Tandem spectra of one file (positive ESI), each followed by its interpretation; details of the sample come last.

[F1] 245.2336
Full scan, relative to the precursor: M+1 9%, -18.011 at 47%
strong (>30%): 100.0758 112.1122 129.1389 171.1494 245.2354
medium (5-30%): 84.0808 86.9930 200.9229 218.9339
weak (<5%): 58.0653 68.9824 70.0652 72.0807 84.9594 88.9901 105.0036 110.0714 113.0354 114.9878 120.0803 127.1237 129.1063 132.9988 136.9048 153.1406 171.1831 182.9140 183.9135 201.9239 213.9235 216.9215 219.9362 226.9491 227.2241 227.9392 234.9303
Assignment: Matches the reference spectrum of N1-acetylspermine. Formula C12H28N4O, ion [M+H]+, structure CC(=O)NCCCNCCCCNCCCN. Class: Organic acids and derivatives / Carboxylic acids and derivatives. It comes off at 28 s. Energy setting: 32.
Annotated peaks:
m/z 58.0653 C3H8N+
m/z 72.0807 C4H10N+
m/z 84.0808 C5H10N+
m/z 100.0758 C5H10NO+ (*CCCNC(C)=O)
m/z 112.1122 C7H14N+
m/z 129.1389 C7H17N2+ (*CCCCNCCCN)
m/z 171.1494 C9H19N2O+ (*CCCCNCCCNC(C)=O)
m/z 227.2241 C12H27N4+
m/z 245.2354 C12H29N4O+ (precursor)

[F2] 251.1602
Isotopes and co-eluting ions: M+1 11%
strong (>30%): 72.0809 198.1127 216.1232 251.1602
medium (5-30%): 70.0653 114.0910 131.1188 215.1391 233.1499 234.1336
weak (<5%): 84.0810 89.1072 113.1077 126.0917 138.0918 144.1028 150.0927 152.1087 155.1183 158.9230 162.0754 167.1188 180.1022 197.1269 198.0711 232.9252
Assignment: Ion C10H23N2O5+, likely [M+H]+ of C10H22N2O5; structure open. Likely class: Organooxygen compounds. Estimated probability 0.99. It comes off at 29 s. Energy setting: 32.
Structure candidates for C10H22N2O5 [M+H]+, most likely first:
NCCCCNCC(=O)C(O)C(O)C(O)CO (in silico) (0.05)
NCCCCNC1C(O)OC(CO)C(O)C1O (in silico) (0.04)
NCCCCNCC1(O)OC(CO)C(O)C1O (in silico) (0.04)
NCCCCNC(C=O)C(O)C(O)C(O)CO (in silico) (0.03)
something else (0.84)
Annotated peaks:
m/z 70.0653 C4H8N+
m/z 72.0809 C4H10N+
m/z 89.1072 C4H13N2+
m/z 114.0910 C6H12NO+
m/z 131.1188 C6H15N2O+
m/z 198.1127 C10H16NO3+
m/z 215.1391 C10H19N2O3+
m/z 216.1232 C10H18NO4+
m/z 233.1499 C10H21N2O4+
m/z 234.1336 C10H20NO5+
m/z 251.1602 C10H23N2O5+ (precursor)

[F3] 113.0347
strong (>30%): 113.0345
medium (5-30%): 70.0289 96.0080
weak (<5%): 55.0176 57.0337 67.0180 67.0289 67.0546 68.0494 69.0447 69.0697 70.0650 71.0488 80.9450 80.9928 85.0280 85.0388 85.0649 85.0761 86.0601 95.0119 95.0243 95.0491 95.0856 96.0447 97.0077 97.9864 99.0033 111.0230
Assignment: Ion C4H5N2O2+, likely [M+H]+ of C4H4N2O2; structure open. Likely class: Diazines. Estimated probability 0.90. It comes off at 8 s. Energy setting: 32.
Structure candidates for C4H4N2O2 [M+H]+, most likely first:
Uracil, O=c1cc[nH]c(=O)[nH]1 (0.36)
something else (0.64)
Annotated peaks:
m/z 57.0337 C3H5O+
m/z 67.0289 C3H3N2+
m/z 69.0447 C3H5N2+
m/z 70.0289 C3H4NO+
m/z 85.0388 C3H5N2O+
m/z 95.0243 C4H3N2O+
m/z 96.0080 C4H2NO2+
m/z 113.0345 C4H5N2O2+ (precursor)

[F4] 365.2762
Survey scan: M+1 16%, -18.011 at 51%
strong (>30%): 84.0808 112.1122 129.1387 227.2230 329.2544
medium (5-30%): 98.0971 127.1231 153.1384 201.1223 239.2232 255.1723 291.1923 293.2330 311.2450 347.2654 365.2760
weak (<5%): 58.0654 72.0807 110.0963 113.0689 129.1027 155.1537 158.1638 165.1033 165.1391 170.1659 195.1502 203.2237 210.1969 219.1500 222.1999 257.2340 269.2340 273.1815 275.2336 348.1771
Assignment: Ion C16H37N4O5+, likely [M+H]+ of C16H36N4O5; structure open. Likely class: Organooxygen compounds. Estimated probability 0.97. It comes off at 30 s. Energy setting: 32.
Annotated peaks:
m/z 58.0654 C3H8N+
m/z 72.0807 C4H10N+
m/z 84.0808 C5H10N+
m/z 98.0971 C6H12N+
m/z 112.1122 C7H14N+
m/z 127.1231 C7H15N2+
m/z 129.1027 C6H13N2O+
m/z 129.1387 C7H17N2+
m/z 153.1384 C9H17N2+
m/z 227.2230 C12H27N4+
m/z 239.2232 C13H27N4+
m/z 257.2340 C13H29N4O+
m/z 291.1923 C13H27N2O5+
m/z 311.2450 C16H31N4O2+
m/z 329.2544 C16H33N4O3+
m/z 347.2654 C16H35N4O4+
m/z 365.2760 C16H37N4O5+ (precursor)

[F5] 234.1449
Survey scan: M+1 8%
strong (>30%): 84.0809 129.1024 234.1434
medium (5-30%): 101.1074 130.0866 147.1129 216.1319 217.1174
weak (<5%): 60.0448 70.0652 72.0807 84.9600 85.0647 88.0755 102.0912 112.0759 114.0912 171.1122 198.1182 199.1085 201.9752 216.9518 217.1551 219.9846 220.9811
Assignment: Lysyl-serine, C9H19N3O4, [M+H]+, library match (level 2). SMILES NCCCCC(N)C(=O)NC(CO)C(=O)O. Compound class: Organic acids and derivatives / Carboxylic acids and derivatives. It comes off at 30 s. Energy setting: 32.
Annotated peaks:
m/z 84.0809 C5H10N+
m/z 85.0647 C5H9O+
m/z 101.1074 C5H13N2+ (*C(N)CCCCN)
m/z 102.0912 C5H12NO+
m/z 129.1024 C6H13N2O+ (*C(=O)C(N)CCCCN)
m/z 130.0866 C6H12NO2+
m/z 147.1129 C6H15N2O2+
m/z 199.1085 C9H15N2O3+
m/z 234.1434 C9H20N3O4+ (precursor)

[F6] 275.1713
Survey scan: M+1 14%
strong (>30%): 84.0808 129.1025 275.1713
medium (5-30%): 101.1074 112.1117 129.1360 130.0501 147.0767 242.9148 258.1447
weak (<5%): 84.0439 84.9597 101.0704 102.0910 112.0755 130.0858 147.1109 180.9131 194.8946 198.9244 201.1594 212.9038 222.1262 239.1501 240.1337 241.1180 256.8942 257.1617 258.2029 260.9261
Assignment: Ion C11H23N4O4+, likely [M+H]+ of C11H22N4O4; structure open. Likely class: Carboxylic acids and derivatives. Estimated probability 0.97. It comes off at 31 s. Energy setting: 32.
Structure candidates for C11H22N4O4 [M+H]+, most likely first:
Lys-Gln, NCCCCC(N)C(=O)NC(CCC(N)=O)C(=O)O (0.45)
something else (0.55)
Annotated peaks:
m/z 84.0808 C5H10N+
m/z 101.1074 C5H13N2+
m/z 112.1117 C7H14N+
m/z 129.1025 C6H13N2O+
m/z 130.0501 C5H8NO3+
m/z 147.0767 C5H11N2O3+
m/z 201.1594 C10H21N2O2+
m/z 240.1337 C11H18N3O3+
m/z 258.1447 C11H20N3O4+
m/z 275.1713 C11H23N4O4+ (precursor)

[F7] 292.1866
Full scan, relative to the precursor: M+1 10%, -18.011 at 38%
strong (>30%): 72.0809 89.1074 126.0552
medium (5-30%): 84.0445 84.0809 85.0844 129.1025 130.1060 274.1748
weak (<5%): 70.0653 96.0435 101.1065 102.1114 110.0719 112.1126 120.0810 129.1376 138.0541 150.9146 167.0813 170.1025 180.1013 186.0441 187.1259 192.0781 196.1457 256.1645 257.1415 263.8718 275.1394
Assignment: The ion is C12H26N3O5+. Another ion of the same compound would help confirm this. Estimated probability 0.94. It comes off at 30 s. Energy setting: 32.
Annotated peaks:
m/z 72.0809 C4H10N+
m/z 84.0445 C4H6NO+
m/z 84.0809 C5H10N+
m/z 89.1074 C4H13N2+
m/z 126.0552 C6H8NO2+
m/z 129.1025 C6H13N2O+

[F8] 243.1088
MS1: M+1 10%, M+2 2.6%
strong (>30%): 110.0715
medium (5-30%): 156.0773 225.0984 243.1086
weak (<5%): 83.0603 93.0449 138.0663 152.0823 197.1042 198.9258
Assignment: The ion is C9H15N4O4+. Likely class: Carboxylic acids and derivatives. Estimated probability 1.00. It comes off at 31 s. Energy setting: 32.
Annotated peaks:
m/z 110.0715 C5H8N3+
m/z 138.0663 C6H8N3O+
m/z 156.0773 C6H10N3O2+
m/z 225.0984 C9H13N4O3+
m/z 243.1086 C9H15N4O4+ (precursor)

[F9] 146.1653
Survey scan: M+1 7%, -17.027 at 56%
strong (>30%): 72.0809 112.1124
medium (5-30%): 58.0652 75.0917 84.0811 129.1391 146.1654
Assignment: [M+H]+ of spermidine (C7H19N3); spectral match. NCCCCNCCCN. Compound class: Organic nitrogen compounds / Organonitrogen compounds. It comes off at 29 s. Energy setting: 32.
Annotated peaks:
m/z 58.0652 C3H8N+
m/z 72.0809 C4H10N+ (*CCCCN)
m/z 75.0917 C3H11N2+
m/z 129.1391 C7H17N2+
m/z 146.1654 C7H20N3+ (precursor)

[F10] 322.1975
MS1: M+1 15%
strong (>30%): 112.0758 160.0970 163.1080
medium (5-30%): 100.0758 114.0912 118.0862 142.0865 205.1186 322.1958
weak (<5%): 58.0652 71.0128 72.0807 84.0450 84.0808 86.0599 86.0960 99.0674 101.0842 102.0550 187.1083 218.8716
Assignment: Ion C13H28N3O6+, likely [M+H]+ of C13H27N3O6; structure open. Likely class: Organooxygen compounds. Estimated probability 0.95. It comes off at 26 s. Energy setting: 32.
Structure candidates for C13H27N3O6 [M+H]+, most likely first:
Garamine, CNC1C(O)C(OC2C(N)CC(N)C(O)C2O)OCC1(C)O (0.48)
something else (0.52)
Annotated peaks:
m/z 84.0808 C5H10N+
m/z 100.0758 C5H10NO+
m/z 112.0758 C6H10NO+
m/z 114.0912 C6H12NO+
m/z 118.0862 C5H12NO2+
m/z 142.0865 C7H12NO2+
m/z 160.0970 C7H14NO3+
m/z 163.1080 C6H15N2O3+
m/z 205.1186 C8H17N2O4+
m/z 322.1958 C13H28N3O6+ (precursor)

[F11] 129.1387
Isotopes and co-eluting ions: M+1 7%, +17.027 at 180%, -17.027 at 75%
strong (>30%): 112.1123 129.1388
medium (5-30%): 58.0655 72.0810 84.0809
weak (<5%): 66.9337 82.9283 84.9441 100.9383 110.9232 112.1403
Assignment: The ion is C7H17N2+. Likely class: Organonitrogen compounds. May be an in-source fragment. Estimated probability 1.00. It comes off at 29 s. Energy setting: 32.
Annotated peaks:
m/z 58.0655 C3H8N+
m/z 72.0810 C4H10N+
m/z 84.0809 C5H10N+
m/z 112.1123 C7H14N+
m/z 129.1388 C7H17N2+ (precursor)

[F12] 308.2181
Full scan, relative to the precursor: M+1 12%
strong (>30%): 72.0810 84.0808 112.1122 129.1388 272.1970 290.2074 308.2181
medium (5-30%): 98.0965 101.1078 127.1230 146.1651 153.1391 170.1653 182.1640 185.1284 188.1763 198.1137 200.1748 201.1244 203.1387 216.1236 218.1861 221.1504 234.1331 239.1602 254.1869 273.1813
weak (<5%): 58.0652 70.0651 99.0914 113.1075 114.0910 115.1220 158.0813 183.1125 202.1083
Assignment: Ion C13H30N3O5+, likely [M+H]+ of C13H29N3O5; structure open. Likely class: Organooxygen compounds. Estimated probability 0.93. It comes off at 31 s. Energy setting: 32.
Annotated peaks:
m/z 58.0652 C3H8N+
m/z 70.0651 C4H8N+
m/z 72.0810 C4H10N+
m/z 84.0808 C5H10N+
m/z 98.0965 C6H12N+
m/z 99.0914 C5H11N2+
m/z 101.1078 C5H13N2+
m/z 112.1122 C7H14N+
m/z 113.1075 C6H13N2+
m/z 114.0910 C6H12NO+
m/z 127.1230 C7H15N2+
m/z 129.1388 C7H17N2+
m/z 146.1651 C7H20N3+
m/z 153.1391 C9H17N2+
m/z 158.0813 C7H12NO3+
m/z 170.1653 C9H20N3+
m/z 188.1763 C9H22N3O+
m/z 203.1387 C9H19N2O3+
m/z 216.1236 C10H18NO4+
m/z 218.1861 C10H24N3O2+
m/z 221.1504 C9H21N2O4+
m/z 234.1331 C10H20NO5+
m/z 239.1602 C9H23N2O5+
m/z 254.1869 C13H24N3O2+
m/z 272.1970 C13H26N3O3+
m/z 273.1813 C13H25N2O4+
m/z 290.2074 C13H28N3O4+
m/z 308.2181 C13H30N3O5+ (precursor)

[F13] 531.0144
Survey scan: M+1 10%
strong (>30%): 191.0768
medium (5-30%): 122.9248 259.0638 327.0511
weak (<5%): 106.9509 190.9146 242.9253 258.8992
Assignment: Unassigned. It comes off at 33 s. Energy setting: 32.

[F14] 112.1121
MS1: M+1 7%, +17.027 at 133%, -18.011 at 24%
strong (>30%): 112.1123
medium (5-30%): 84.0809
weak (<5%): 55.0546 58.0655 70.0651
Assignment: The ion is C7H14N+. May be an in-source fragment. Estimated probability 1.00. It comes off at 29 s. Energy setting: 32.
Annotated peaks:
m/z 55.0546 C4H7+
m/z 70.0651 C4H8N+
m/z 84.0809 C5H10N+
m/z 112.1123 C7H14N+ (precursor)

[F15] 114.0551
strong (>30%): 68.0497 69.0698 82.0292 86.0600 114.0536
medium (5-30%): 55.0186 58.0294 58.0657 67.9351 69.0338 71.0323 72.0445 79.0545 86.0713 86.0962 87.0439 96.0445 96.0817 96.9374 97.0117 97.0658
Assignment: Ion C5H8NO2+, likely [M+H]+ of C5H7NO2; structure open. Estimated probability 0.94. It comes off at 20 s. Energy setting: 32.
Structure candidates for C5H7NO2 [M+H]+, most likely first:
N-Methylsuccinimide, CN1C(=O)CCC1=O (0.11)
something else (0.89)
Annotated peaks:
m/z 55.0186 C3H3O+
m/z 58.0294 C2H4NO+
m/z 58.0657 C3H8N+
m/z 68.0497 C4H6N+
m/z 69.0338 C4H5O+
m/z 72.0445 C3H6NO+
m/z 82.0292 C4H4NO+
m/z 86.0600 C4H8NO+
m/z 87.0439 C4H7O2+
m/z 96.0445 C5H6NO+

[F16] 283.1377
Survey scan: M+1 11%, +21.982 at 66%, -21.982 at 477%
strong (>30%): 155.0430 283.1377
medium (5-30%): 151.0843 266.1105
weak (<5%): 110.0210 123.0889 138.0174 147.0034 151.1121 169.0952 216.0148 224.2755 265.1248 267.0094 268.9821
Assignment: Ion C10H20N4NaO4+, likely [M+Na]+ of C10H20N4O4; structure open. Likely class: Carboxylic acids and derivatives. Estimated probability 0.99. It comes off at 32 s. Energy setting: 32.
Structure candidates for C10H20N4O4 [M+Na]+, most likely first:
Lys-Asn, NCCCCC(N)C(=O)NC(CC(N)=O)C(=O)O (0.21)
something else (0.79)
Annotated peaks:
m/z 151.0843 C6H12N2NaO+
m/z 155.0430 C4H8N2NaO3+
m/z 266.1105 C10H17N3NaO4+
m/z 283.1377 C10H20N4NaO4+ (precursor)

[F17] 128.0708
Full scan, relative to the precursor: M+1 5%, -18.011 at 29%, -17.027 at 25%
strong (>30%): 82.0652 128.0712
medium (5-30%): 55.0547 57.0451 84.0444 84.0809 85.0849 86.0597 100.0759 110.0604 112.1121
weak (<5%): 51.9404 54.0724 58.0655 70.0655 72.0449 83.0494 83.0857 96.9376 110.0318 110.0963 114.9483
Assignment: The ion is C6H10NO2+. Likely class: Carboxylic acids and derivatives. Estimated probability 1.00. It comes off at 18 s. Energy setting: 32.
Annotated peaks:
m/z 55.0547 C4H7+
m/z 82.0652 C5H8N+
m/z 84.0444 C4H6NO+
m/z 84.0809 C5H10N+
m/z 86.0597 C4H8NO+
m/z 100.0759 C5H10NO+
m/z 110.0604 C6H8NO+
m/z 128.0712 C6H10NO2+ (precursor)

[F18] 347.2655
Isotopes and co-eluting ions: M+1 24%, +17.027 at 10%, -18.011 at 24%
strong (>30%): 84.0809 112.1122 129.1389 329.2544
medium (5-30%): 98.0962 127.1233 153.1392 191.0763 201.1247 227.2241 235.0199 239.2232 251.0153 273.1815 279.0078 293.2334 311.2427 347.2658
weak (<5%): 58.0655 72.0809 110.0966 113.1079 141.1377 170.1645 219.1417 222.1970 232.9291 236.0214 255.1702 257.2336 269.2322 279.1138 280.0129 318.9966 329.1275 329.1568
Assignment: The ion is C16H35N4O4+. Estimated probability 0.95. It comes off at 31 s. Energy setting: 32.
Structure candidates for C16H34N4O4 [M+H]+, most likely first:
OCC(O)C(O)C(O)C1=NCCCNCCCCNCCCNC1 (in silico) (0.15)
something else (0.85)
Annotated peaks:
m/z 72.0809 C4H10N+
m/z 84.0809 C5H10N+
m/z 98.0962 C6H12N+
m/z 112.1122 C7H14N+
m/z 127.1233 C7H15N2+
m/z 129.1389 C7H17N2+
m/z 153.1392 C9H17N2+
m/z 227.2241 C12H27N4+
m/z 239.2232 C13H27N4+
m/z 255.1702 C13H23N2O3+
m/z 257.2336 C13H29N4O+
m/z 273.1815 C13H25N2O4+
m/z 293.2334 C16H29N4O+
m/z 329.2544 C16H33N4O3+
m/z 347.2658 C16H35N4O4+ (precursor)

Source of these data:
Organism or sample type: Homo sapiens
Acquired on: Thermo Q Exactive HF-X Orbitrap
Birth outcome: Live birth
Clinical group: low semen quality
Material: seminal plasma
This injection: chromatography: Reversed phase; Acquity UPLC HSS T3 C18 (100 x 2.1mm, 1.8um); seminal quality: LSQ
Dataset: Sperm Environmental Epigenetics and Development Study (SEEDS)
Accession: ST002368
